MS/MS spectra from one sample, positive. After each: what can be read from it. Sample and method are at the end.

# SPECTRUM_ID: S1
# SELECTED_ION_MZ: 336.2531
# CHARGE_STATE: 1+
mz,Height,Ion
319.3003,70,
319.1916,36,
273.1852,36,C18H25O2+ (loss of C2H9NO)
161.1326,44,C12H17+
144.9275,31,
133.1015,42,C10H13+
121.1015,39,C9H13+
119.0861,35,C9H11+
109.1017,41,C8H13+
107.0859,49,C8H11+
105.0702,45,C8H9+
99.0447,60,C5H7O2+
97.1016,33,C7H13+
95.0861,100,C7H11+
93.0706,32,C7H9+
91.0550,51,C7H7+
83.0862,67,C6H11+
81.0706,96,C6H9+
79.0549,35,C6H7+
69.0706,63,C5H9+
67.0550,35,C5H7+
57.0708,44,C4H9+
Call: Composition C20H34NO3+; not identified further. RT 88 s. Energy setting: 35.

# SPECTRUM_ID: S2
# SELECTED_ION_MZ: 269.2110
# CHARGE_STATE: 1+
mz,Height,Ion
251.2007,11,C16H27O2+ (loss of H2O)
223.2058,20,C15H27O+ (loss of CH2O2)
216.0653,12,
155.1067,100,C9H15O2+
141.1274,20,C9H17O+
125.0964,4,
123.1171,5,C9H15+
121.1015,5,C9H13+
113.0964,8,C7H13O+
109.1016,5,C8H13+
107.0859,4,
97.1018,4,
95.0860,9,C7H11+
93.0704,4,C7H9+
85.1019,5,C6H13+
81.0705,14,C6H9+
79.0549,4,C6H7+
69.0706,4,C5H9+
67.0550,9,C5H7+
57.0707,4,C4H9+
57.0343,4,C3H5O+
Call: Composition C16H29O3+; not identified further. RT 95 s. Energy setting: 35.

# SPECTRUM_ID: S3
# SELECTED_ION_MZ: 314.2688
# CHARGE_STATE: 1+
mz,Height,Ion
302.0006,8,
297.1908,94,
296.1713,13,
177.1123,9,
155.1068,13,C9H15O2+
155.0857,8,
147.1019,31,C7H15O3+
144.8724,7,
133.0860,34,
112.9114,8,
109.1018,7,C8H13+
109.0653,11,C7H9O+
107.0708,8,C4H11O3+
105.0704,9,C8H9+
103.0758,100,C5H11O2+
95.0497,7,C6H7O+
93.0705,8,C7H9+
91.0549,19,C7H7+
89.0603,81,
81.0706,8,C6H9+
69.0706,8,C5H9+
59.0500,83,C3H7O+
Call: Composition C18H36NO3+; not identified further. RT 95 s. Energy setting: 35.

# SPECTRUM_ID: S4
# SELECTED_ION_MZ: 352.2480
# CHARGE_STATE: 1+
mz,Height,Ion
215.9288,3,
215.9155,3,
145.1019,3,
133.1016,3,
131.0859,4,C10H11+
129.0702,3,
119.0859,4,
117.0702,5,C9H9+
107.0860,3,
105.0705,4,C8H9+
99.0446,100,C5H7O2+
95.0861,3,
93.0704,4,
91.0549,6,C7H7+
87.0447,6,C4H7O2+
81.0706,6,C6H9+
79.0549,3,
67.0550,4,
55.0187,5,C3H3O+
Call: Composition C20H34NO4+; not identified further. RT 99 s. Energy setting: 35.

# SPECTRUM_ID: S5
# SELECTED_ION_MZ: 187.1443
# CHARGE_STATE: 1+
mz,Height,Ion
170.1178,23,C9H16NO2+ (loss of NH3)
152.1071,52,C9H14NO+ (loss of H2O + NH3)
145.1014,16,
135.0807,15,
134.0965,19,C9H12N+ (loss of 2 H2O + NH3)
131.0857,12,
128.9538,14,
125.0964,19,C8H13O+ (loss of CH6N2O)
124.1123,100,C8H14N+ (loss of CH5NO2)
117.0702,12,
107.0859,38,C8H11+ (loss of CH8N2O2)
99.0445,18,C5H7O2+ (loss of C4H12N2)
97.1017,54,C7H13+ (loss of C2H6N2O2)
93.0704,16,C7H9+ (loss of C2H10N2O2)
88.0222,13,
83.0862,57,C6H11+
82.0658,15,C5H8N+
81.0706,24,C6H9+
79.0549,49,C6H7+
68.0502,14,C4H6N+
67.0550,25,C5H7+
55.0550,46,C4H7+
Call: Composition C9H19N2O2+; not identified further. RT 112 s. Energy setting: 35.

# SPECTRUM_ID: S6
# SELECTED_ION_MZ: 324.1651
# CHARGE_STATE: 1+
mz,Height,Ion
289.1282,72,C13H21O7+ (loss of H2O + NH3)
231.0867,10,C10H15O6+ (loss of C3H11NO2)
213.0763,13,C10H13O5+
211.1059,10,
194.1178,100,C11H16NO2+
193.1344,13,
176.1076,29,C11H14NO+
173.0452,20,C7H9O5+
157.0503,16,C7H9O4+
155.0343,25,C7H7O4+
152.1071,90,C9H14NO+
131.1184,10,
114.0918,56,C6H12NO+
111.9757,9,
110.0605,12,C6H8NO+
99.0447,17,C5H7O2+
98.0605,15,C5H8NO+
89.0603,8,C4H9O2+
83.0499,21,C5H7O+
66.9407,8,
59.0500,8,C3H7O+
57.0706,8,C4H9+
Call: Best ion formula, uncertain: C13H26NO8+. Another ion of the same compound would help confirm this. RT 140 s. Energy setting: 35.

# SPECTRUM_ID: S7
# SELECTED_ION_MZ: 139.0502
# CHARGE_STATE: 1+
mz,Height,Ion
139.0502,10,C6H7N2O2+ (precursor)
121.0398,100,C6H5N2O+ (loss of H2O)
56.9656,4,
Call: Ion C6H7N2O2+, likely [M+H]+ of C6H6N2O2; structure open. RT 252 s. Energy setting: 35.
Structure candidates for C6H6N2O2 [M+H]+, most likely first: Urocanic acid, O=C(O)C=Cc1cnc[nH]1, p=0.49; 2-aminonicotinic acid, Nc1ncccc1C(=O)O, p=0.08; something else, p=0.43

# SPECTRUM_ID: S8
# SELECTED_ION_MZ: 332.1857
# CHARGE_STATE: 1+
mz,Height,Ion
262.1443,13,C15H20NO3+ (loss of C4H6O)
244.1335,100,C15H18NO2+ (loss of C4H8O2)
216.1386,14,C14H18NO+
173.1326,7,C13H17+
173.0726,5,
128.9541,8,
122.0815,6,C4H12NO3+
104.0984,5,
98.0382,5,
91.0549,6,C7H7+
74.0060,5,
Call: Best ion formula, uncertain: C19H26NO4+. RT 324 s. Energy setting: 35.

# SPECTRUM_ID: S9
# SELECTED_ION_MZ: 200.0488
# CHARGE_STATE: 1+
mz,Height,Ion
200.0490,26,C7H10N3O2S+ (precursor)
127.0327,100,C5H7N2S+ (loss of C2H3NO2)
Call: Ion C7H10N3O2S+, likely [M+H]+ of C7H9N3O2S; structure open. RT 387 s. Energy setting: 35.
Structure candidates for C7H9N3O2S [M+H]+, most likely first: Nc1nc2c(s1)CNC(C(=O)O)C2, p=0.39; something else, p=0.61

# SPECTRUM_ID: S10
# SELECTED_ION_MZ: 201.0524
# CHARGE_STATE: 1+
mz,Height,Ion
201.0523,5,C5H14O6P+ (precursor)
184.1810,3,
127.0157,64,C2H8O4P+ (loss of C3H6O2)
116.9949,6,H6O5P+ (loss of C5H8O)
98.9847,100,H4O4P+
75.0447,3,
58.0659,4,
Call: Ion C5H14O6P+, likely [M+H]+ of C5H13O6P; structure open. RT 444 s. Energy setting: 35.
Structure candidates for C5H13O6P [M+H]+, most likely first: 2,3-dihydroxypropyl ethyl hydrogen phosphate, CCOP(=O)(O)OCC(O)CO, p=0.39; 1,3-dihydroxypropan-2-yl ethyl hydrogen phosphate, CCOP(=O)(O)OC(CO)CO, p=0.19; something else, p=0.42

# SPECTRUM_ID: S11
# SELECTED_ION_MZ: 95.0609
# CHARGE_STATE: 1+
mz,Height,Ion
95.0609,100,C5H7N2+ (precursor)
92.9689,3,
77.9925,3,
68.0501,11,C4H6N+ (loss of HCN)
67.0550,9,
54.0346,15,C3H4N+ (loss of C2H3N)
53.9982,9,
Call: Composition C5H7N2+; not identified further. RT 449 s. Energy setting: 35.

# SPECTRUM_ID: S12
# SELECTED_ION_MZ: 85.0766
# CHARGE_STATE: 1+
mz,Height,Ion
85.0767,100,C4H9N2+ (precursor)
68.0502,8,C4H6N+ (loss of NH3)
58.0659,21,C3H8N+ (loss of HCN)
54.9688,1,
Call: Composition C4H9N2+; not identified further. RT 475 s. Energy setting: 35.

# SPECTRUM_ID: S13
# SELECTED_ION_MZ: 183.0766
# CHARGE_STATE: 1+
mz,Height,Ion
183.0766,100,C8H11N2O3+ (precursor)
178.0388,3,
166.1340,7,
165.0660,12,C8H9N2O2+ (loss of H2O)
155.0816,44,C7H11N2O2+ (loss of CO)
141.0659,21,C6H9N2O2+ (loss of C2H2O)
139.0868,7,C7H11N2O+ (loss of CO2)
138.0789,71,C7H10N2O+•
137.0710,6,C7H9N2O+ (loss of CH2O2)
125.0711,3,C6H9N2O+ (loss of C2H2O2)
111.0921,6,C6H11N2+ (loss of C2O3)
111.0556,4,C5H7N2O+ (loss of C3H4O2)
110.0717,12,
98.0606,62,C5H8NO+ (loss of C3H3NO2)
82.0658,6,C5H8N+
70.0659,7,C4H8N+
57.0343,11,C3H5O+
Call: Composition C8H11N2O3+; not identified further. RT 478 s. Energy setting: 35.

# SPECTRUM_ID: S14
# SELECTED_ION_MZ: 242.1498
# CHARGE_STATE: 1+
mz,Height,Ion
183.0766,100,C8H11N2O3+ (loss of C3H9N)
165.0661,3,
155.0816,15,C7H11N2O2+ (loss of C4H9NO)
141.0661,6,C6H9N2O2+
139.0867,3,
138.0789,10,C7H10N2O+•
98.0606,18,C5H8NO+
60.0816,30,C3H10N+
Call: Ion C11H20N3O3+; neutral C11H19N3O3, RDBE 4; structure open. RT 479 s. Energy setting: 35.

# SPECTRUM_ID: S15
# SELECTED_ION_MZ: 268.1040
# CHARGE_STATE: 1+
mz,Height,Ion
268.1040,5,C10H14N5O4+ (precursor)
244.9382,3,
152.0569,100,C5H6N5O+
139.1236,3,
137.0458,5,C5H5N4O+
136.0621,6,C5H6N5+
128.9538,11,
117.0550,4,
70.0658,3,
Call: Ion C10H14N5O4+, likely [M+H]+ of C10H13N5O4; structure open. RT 487 s. Energy setting: 35.
Structure candidates for C10H13N5O4 [M+H]+, most likely first: 2'-Deoxyguanosine, N=c1nc(O)c2ncn(C3CC(O)C(CO)O3)c2[nH]1, p=0.17; Nc1nc(=O)[nH]c2c1ncn2C1CC(O)C(CO)O1, p=0.04; something else, p=0.79

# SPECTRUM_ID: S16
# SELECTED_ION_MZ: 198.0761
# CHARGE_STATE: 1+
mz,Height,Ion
198.0762,54,C9H12NO4+ (precursor)
124.0395,100,C6H6NO2+ (loss of C3H6O2)
96.0449,11,C5H6NO+
75.0448,4,
57.0343,3,
Call: Composition C9H12NO4+; not identified further. RT 493 s. Energy setting: 35.

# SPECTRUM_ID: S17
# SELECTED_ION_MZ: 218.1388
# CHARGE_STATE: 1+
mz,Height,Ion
218.1387,100,C10H20NO4+ (precursor)
159.0652,50,C7H11O4+ (loss of C3H9N)
158.1176,7,C8H16NO2+ (loss of C2H4O2)
117.0549,32,C5H9O3+
99.0445,41,C5H7O2+
81.0341,3,
71.0499,5,
60.0816,10,C3H10N+
57.0342,2,C3H5O+
Call: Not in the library, but it fragments like Carnitine (C[N+](C)(C)CC(O)CC(=O)[O-]) offset by +56.0262 = +C3H4O. Formula C10H19NO4, [M+H]+. The formula is firmer than the structure. RT 495 s. Energy setting: 35.

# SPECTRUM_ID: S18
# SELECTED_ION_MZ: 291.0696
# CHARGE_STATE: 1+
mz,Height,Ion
291.0697,27,C10H12N4NaO5+ (precursor)
286.0635,3,
268.0529,24,
250.0423,3,
242.0369,24,
224.0269,7,
159.0280,100,C5H4N4NaO+
144.9276,30,
128.9538,12,
84.0814,5,C5H10N+
79.0704,3,
Call: Composition C10H12N4NaO5+; not identified further. Another ion of the same compound would help confirm this. RT 500 s. Energy setting: 35.

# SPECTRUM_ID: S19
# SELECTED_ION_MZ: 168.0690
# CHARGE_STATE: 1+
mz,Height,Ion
168.0691,100,C5H14NO3S+ (precursor)
126.8955,1,
60.0817,1,C3H10N+
59.0738,4,
58.0660,3,C3H8N+
Call: Composition C5H14NO3S+; not identified further. RT 538 s. Energy setting: 35.
Structure candidates, most likely first: trimethyl(2-sulfoethyl)azanium, C[N+](C)(C)CCS(=O)(=O)[O-] as [M+H]+, p=0.47; methoxysulfonylmethyl(trimethyl)azanium, COS(=O)(=O)C[N+](C)(C)C as [M]+, p=0.06; something else, p=0.47

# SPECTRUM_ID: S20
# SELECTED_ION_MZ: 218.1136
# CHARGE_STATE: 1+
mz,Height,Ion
218.1136,32,C8H16N3O4+ (precursor)
201.1233,6,
201.0872,29,C8H13N2O4+ (loss of NH3)
200.1032,7,
184.0606,20,
183.0767,6,C8H11N2O3+ (loss of H2O + NH3)
166.0499,3,
147.0765,100,C5H11N2O3+ (loss of C3H5NO)
130.0501,77,C5H8NO3+ from *C(CCC(N)=O)C(=O)O
101.0716,5,C4H9N2O+
89.0716,18,C3H9N2O+
84.0451,23,C4H6NO+
Call: Neutral formula C8H15N3O4 ([M+H]+); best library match Alanyl-l-glutamine, SMILES CC(N)C(=O)NC(CCC(N)=O)C(=O)O. RT 604 s. Energy setting: 35.

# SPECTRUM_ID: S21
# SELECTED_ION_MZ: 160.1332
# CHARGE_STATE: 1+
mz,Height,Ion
160.1333,100,C8H18NO2+ (precursor)
142.9965,2,
118.8806,1,
105.0452,1,
101.0602,31,C5H9O2+ (loss of C3H9N)
100.0762,2,C5H10NO+ (loss of C3H8O)
95.0497,4,
88.0763,8,C4H10NO+ (loss of C4H8O)
83.0498,6,C5H7O+ (loss of C3H11NO)
76.9287,2,
60.0816,21,C3H10N+
59.0499,1,C3H7O+
55.0551,5,C4H7+
Call: Composition C8H18NO2+; not identified further. RT 613 s. Energy setting: 35.

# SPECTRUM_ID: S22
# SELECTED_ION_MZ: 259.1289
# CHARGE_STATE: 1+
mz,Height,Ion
259.1290,100,C11H19N2O5+ (precursor)
257.0485,1,
253.0775,1,
244.1055,18,C10H16N2O5+•
223.1079,4,C11H15N2O3+ (loss of 2 H2O)
213.0874,9,C9H13N2O4+ (loss of C2H6O)
212.0793,3,C9H12N2O4+•
208.0849,1,
196.8047,1,
196.0842,1,
185.0921,3,C8H13N2O3+ (loss of C3H6O2)
184.0846,19,C8H12N2O3+•
173.8218,1,
153.0654,1,C7H9N2O2+
151.0867,2,C8H11N2O+
82.8675,1,
77.8827,1,
Call: Composition C11H19N2O5+; not identified further. RT 651 s. Energy setting: 35.

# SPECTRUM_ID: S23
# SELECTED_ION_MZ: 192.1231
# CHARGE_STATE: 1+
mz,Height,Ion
192.1231,100,C8H18NO4+ (precursor)
146.0814,3,C6H12NO3+ (loss of C2H6O)
132.1021,6,C6H14NO2+ (loss of C2H4O2)
128.0707,3,C6H10NO2+ (loss of C2H8O2)
73.0292,7,C3H5O2+
69.0342,2,C4H5O+
60.0816,45,C3H10N+
Call: Composition C8H18NO4+; not identified further. RT 664 s. Energy setting: 35.
Structure candidates for C8H18NO4 [M]+, most likely first: C[N+](C)(C)CC1OC(O)C(O)C1O (in silico), p=0.06; C[N+](C)(C)CC(O)C(O)C(O)C=O (in silico), p=0.05; something else, p=0.89

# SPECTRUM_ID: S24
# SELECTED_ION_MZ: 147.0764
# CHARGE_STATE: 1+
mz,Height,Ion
147.0763,24,C5H11N2O3+ (precursor)
130.0500,21,C5H8NO3+ (loss of NH3)
123.9647,37,
109.0766,4,
104.0745,4,
101.0714,22,C4H9N2O+ (loss of CH2O2)
88.0399,100,C3H6NO2+ (loss of C2H5NO)
84.0450,11,C4H6NO+ (loss of CH5NO2)
82.1185,4,
75.0842,5,
64.9280,8,
61.9613,4,
60.0452,9,C2H6NO+ (loss of C3H5NO2)
Call: Ion C5H11N2O3+, likely [M+H]+ of C5H10N2O3; structure open. Likely class: Carboxylic acids and derivatives. RT 664 s. Energy setting: 35.
Structure candidates for C5H10N2O3 [M+H]+, most likely first: 4-amino-2-(methylamino)-4-oxobutanoic acid, CNC(CC(N)=O)C(=O)O, p=0.18; something else, p=0.82

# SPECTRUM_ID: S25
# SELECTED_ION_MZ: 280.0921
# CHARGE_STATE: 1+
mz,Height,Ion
280.0922,78,C8H20NNaO6P+ (precursor)
257.0278,4,
234.0133,4,
221.0187,100,C5H11NaO6P+ from *CCOP(=O)([O-])OCC(O)CO
212.9387,5,
104.1075,74,C5H14NO+ choline
86.0971,18,C5H12N+
Call: C8H20NO6P, seen as [M+Na]+; assigned to Glycero-3-phosphocholine, C[N+](C)(C)CCOP(=O)([O-])OCC(O)CO. Likely class: Glycerophospholipids. RT 683 s. Energy setting: 35.
Structure candidates for C8H20NO6P [M+Na]+, most likely first: Glycero-3-phosphocholine, C[N+](C)(C)CCOP(=O)([O-])OCC(O)CO, p=0.97; something else, p=0.03

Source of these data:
Acquired on: Q Exactive
Preparation in this study: Particulate cells on PVDF filters extracted by mechanical and chemical disruption; ZIC-pHILIC column, polarity switching, Q Exactive HF-X Orbitrap, DDA, 60,000 resolution, m/z 60-900.
Sample metadata: dose: 90 nM; material: marine particulate matter on filter; method: HILIC positive mode DDA; latitude and longitude as deposited: 48.15 N, 123.01 W; setting: Puget Sound seawater, 8 m depth, summer; treatment: 13C7,15N-labelled homarine; time: 12 hours
Data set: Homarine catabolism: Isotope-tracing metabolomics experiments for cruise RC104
